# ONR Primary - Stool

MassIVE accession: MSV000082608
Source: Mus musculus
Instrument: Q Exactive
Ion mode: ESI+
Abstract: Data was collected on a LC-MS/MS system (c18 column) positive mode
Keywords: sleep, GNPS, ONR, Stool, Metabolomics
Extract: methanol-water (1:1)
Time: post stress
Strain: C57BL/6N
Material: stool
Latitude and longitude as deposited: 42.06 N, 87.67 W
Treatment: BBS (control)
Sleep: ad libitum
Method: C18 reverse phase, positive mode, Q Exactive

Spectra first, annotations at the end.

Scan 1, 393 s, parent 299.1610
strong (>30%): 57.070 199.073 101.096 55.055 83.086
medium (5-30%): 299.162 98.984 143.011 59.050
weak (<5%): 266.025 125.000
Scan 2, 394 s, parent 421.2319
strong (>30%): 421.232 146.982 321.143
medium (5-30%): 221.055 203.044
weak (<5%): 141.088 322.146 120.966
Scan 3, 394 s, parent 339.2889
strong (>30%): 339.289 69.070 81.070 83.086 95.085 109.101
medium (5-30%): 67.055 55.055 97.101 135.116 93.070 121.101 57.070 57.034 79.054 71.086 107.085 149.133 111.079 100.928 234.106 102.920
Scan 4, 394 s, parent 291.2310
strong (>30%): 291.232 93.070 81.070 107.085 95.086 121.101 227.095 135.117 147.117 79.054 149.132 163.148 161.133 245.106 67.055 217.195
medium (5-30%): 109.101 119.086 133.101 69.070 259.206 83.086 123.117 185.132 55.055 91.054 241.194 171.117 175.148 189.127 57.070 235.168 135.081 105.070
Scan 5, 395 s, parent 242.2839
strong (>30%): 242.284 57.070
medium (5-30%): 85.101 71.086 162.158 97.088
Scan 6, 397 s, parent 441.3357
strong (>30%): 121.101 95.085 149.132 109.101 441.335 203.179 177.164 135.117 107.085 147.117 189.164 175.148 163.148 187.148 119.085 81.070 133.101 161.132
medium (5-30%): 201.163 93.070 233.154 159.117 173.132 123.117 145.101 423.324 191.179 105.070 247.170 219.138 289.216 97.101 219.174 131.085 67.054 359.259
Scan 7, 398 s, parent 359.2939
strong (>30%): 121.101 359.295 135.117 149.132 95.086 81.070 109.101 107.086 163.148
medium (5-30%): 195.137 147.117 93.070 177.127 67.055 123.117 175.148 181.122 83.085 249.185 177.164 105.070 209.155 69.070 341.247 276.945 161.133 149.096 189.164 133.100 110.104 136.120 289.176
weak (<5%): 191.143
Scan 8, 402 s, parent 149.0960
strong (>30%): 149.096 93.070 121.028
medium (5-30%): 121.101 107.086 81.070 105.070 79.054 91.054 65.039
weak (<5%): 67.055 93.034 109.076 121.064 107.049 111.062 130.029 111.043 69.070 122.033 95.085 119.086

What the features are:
1 (299.1610): [M+H]+, C12H27O6P, CCCCOCCOP(=O)(O)OCCOCCCC, Bis(2-butoxyethyl) hydrogen phosphate [level 2].
Annotated peaks: m/z 55.055 C4H7+; m/z 57.070 C4H9+ (*CCCC); m/z 59.050 C3H7O+; m/z 83.086 C6H11+; m/z 98.984 H4O4P+; m/z 101.096 C6H13O+ (*CCOCCCC); m/z 143.011 C2H8O5P+; m/z 199.073 C6H16O5P+ (*OP(=O)(O)OCCOCCCC); m/z 299.162 C12H28O6P+ precursor
2 (421.2319): C18H39NaO7P+; most likely C18H39O7P as [M+Na]+. No structure assigned.
Annotated peaks: m/z 141.088 C6H14NaO2+; m/z 146.982 C2H5NaO4P+; m/z 203.044 C6H13NaO4P+; m/z 221.055 C6H15NaO5P+; m/z 321.143 C12H27NaO6P+; m/z 421.232 C18H39NaO7P+ precursor
Candidates for C18H39O7P [M+Na]+, with the chance of each: Tri(butoxyethyl)phosphate, CCCCOCCOP(=O)(OCCOCCCC)OCCOCCCC: 0.17; something else: 0.83
3 (339.2889): C21H39O3+; most likely C21H40O4 as [M+H-H2O]+. No structure assigned. Likely class: Glycerolipids.
Annotated peaks: m/z 55.055 C4H7+; m/z 57.034 C3H5O+; m/z 57.070 C4H9+; m/z 67.055 C5H7+; m/z 69.070 C5H9+; m/z 71.086 C5H11+; m/z 79.054 C6H7+; m/z 81.070 C6H9+; m/z 83.086 C6H11+; m/z 93.070 C7H9+; m/z 95.085 C7H11+; m/z 97.101 C7H13+; m/z 107.085 C8H11+; m/z 109.101 C8H13+; m/z 111.079 C7H11O+; m/z 121.101 C9H13+; m/z 135.116 C10H15+; m/z 149.133 C11H17+; m/z 339.289 C21H39O3+ precursor
4 (291.2310): The ion is best explained as C19H31O2+.
Annotated peaks: m/z 55.055 C4H7+; m/z 57.070 C4H9+; m/z 67.055 C5H7+; m/z 69.070 C5H9+; m/z 79.054 C6H7+; m/z 81.070 C6H9+; m/z 83.086 C6H11+; m/z 91.054 C7H7+; m/z 93.070 C7H9+; m/z 95.086 C7H11+; m/z 105.070 C8H9+; m/z 107.085 C8H11+; m/z 109.101 C8H13+; m/z 119.086 C9H11+; m/z 121.101 C9H13+; m/z 123.117 C9H15+; m/z 133.101 C10H13+; m/z 135.081 C9H11O+; m/z 135.117 C10H15+; m/z 147.117 C11H15+; m/z 149.132 C11H17+; m/z 161.133 C12H17+; m/z 163.148 C12H19+; m/z 175.148 C13H19+; m/z 189.127 C13H17O+; m/z 217.195 C16H25+ loss of C3H6O2; m/z 235.168 C15H23O2+ loss of C4H8; m/z 241.194 C18H25+ loss of CH6O2; m/z 259.206 C18H27O+ loss of CH4O; m/z 291.232 C19H31O2+ precursor
5 (242.2839): Composition C16H36N+; not identified further.
Annotated peaks: m/z 57.070 C4H9+; m/z 71.086 C5H11+; m/z 85.101 C6H13+; m/z 242.284 C16H36N+ precursor
6 (441.3357): Level 3: related to the [M+H-2H2O]+ ion of Obeticholic acid, CCC1C(O)C2C3CCC(C(C)CCC(=O)O)C3(C)CCC2C2(C)CCC(O)CC12, with +C3H4O (+56.0262 Da). (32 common, 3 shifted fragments) Ion formula C29H45O3+. The scaffold is a hypothesis.
Annotated peaks: m/z 67.054 C5H7+; m/z 81.070 C6H9+; m/z 93.070 C7H9+; m/z 95.085 C7H11+; m/z 97.101 C7H13+; m/z 105.070 C8H9+; m/z 107.085 C8H11+; m/z 109.101 C8H13+; m/z 119.085 C9H11+; m/z 121.101 C9H13+; m/z 123.117 C9H15+; m/z 131.085 C10H11+; m/z 133.101 C10H13+; m/z 135.117 C10H15+; m/z 145.101 C11H13+; m/z 147.117 C11H15+; m/z 149.132 C11H17+; m/z 159.117 C12H15+; m/z 161.132 C12H17+; m/z 163.148 C12H19+; m/z 173.132 C13H17+; m/z 175.148 C13H19+; m/z 177.164 C13H21+; m/z 187.148 C14H19+; m/z 189.164 C14H21+; m/z 191.179 C14H23+; m/z 201.163 C15H21+; m/z 203.179 C15H23+; m/z 219.138 C14H19O2+; m/z 219.174 C15H23O+; m/z 233.154 C15H21O2+; m/z 247.170 C16H23O2+; m/z 441.335 C29H45O3+ precursor
7 (359.2939): [M+H-H2O]+ of Lithocholic acid (C24H40O3); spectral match. C12(C)CCC3C(CCC4CC(O)CCC43C)C1CCC2C(C)CCC(=O)O Isomers are not excluded.
Annotated peaks: m/z 67.055 C5H7+; m/z 69.070 C5H9+; m/z 81.070 C6H9+; m/z 83.085 C6H11+; m/z 93.070 C7H9+; m/z 95.086 C7H11+; m/z 105.070 C8H9+; m/z 107.086 C8H11+; m/z 109.101 C8H13+; m/z 121.101 C9H13+; m/z 123.117 C9H15+; m/z 133.100 C10H13+; m/z 135.117 C10H15+; m/z 147.117 C11H15+; m/z 149.096 C10H13O+; m/z 149.132 C11H17+; m/z 161.133 C12H17+; m/z 163.148 C12H19+; m/z 175.148 C13H19+; m/z 177.127 C12H17O+; m/z 177.164 C13H21+; m/z 181.122 C11H17O2+; m/z 189.164 C14H21+; m/z 191.143 C13H19O+; m/z 195.137 C12H19O2+; m/z 249.185 C16H25O2+; m/z 359.295 C24H39O2+ precursor
8 (149.0960): Composition C10H13O+; not identified further.
Annotated peaks: m/z 65.039 C5H5+ loss of C5H8O; m/z 67.055 C5H7+ loss of C5H6O; m/z 79.054 C6H7+ loss of C4H6O; m/z 81.070 C6H9+ loss of C4H4O; m/z 91.054 C7H7+ loss of C3H6O; m/z 93.034 C6H5O+ loss of C4H8; m/z 93.070 C7H9+ loss of C3H4O; m/z 105.070 C8H9+ loss of C2H4O; m/z 107.049 C7H7O+ loss of C3H6; m/z 107.086 C8H11+ loss of C2H2O; m/z 121.064 C8H9O+ loss of C2H4; m/z 121.101 C9H13+ loss of CO; m/z 149.096 C10H13O+ precursor
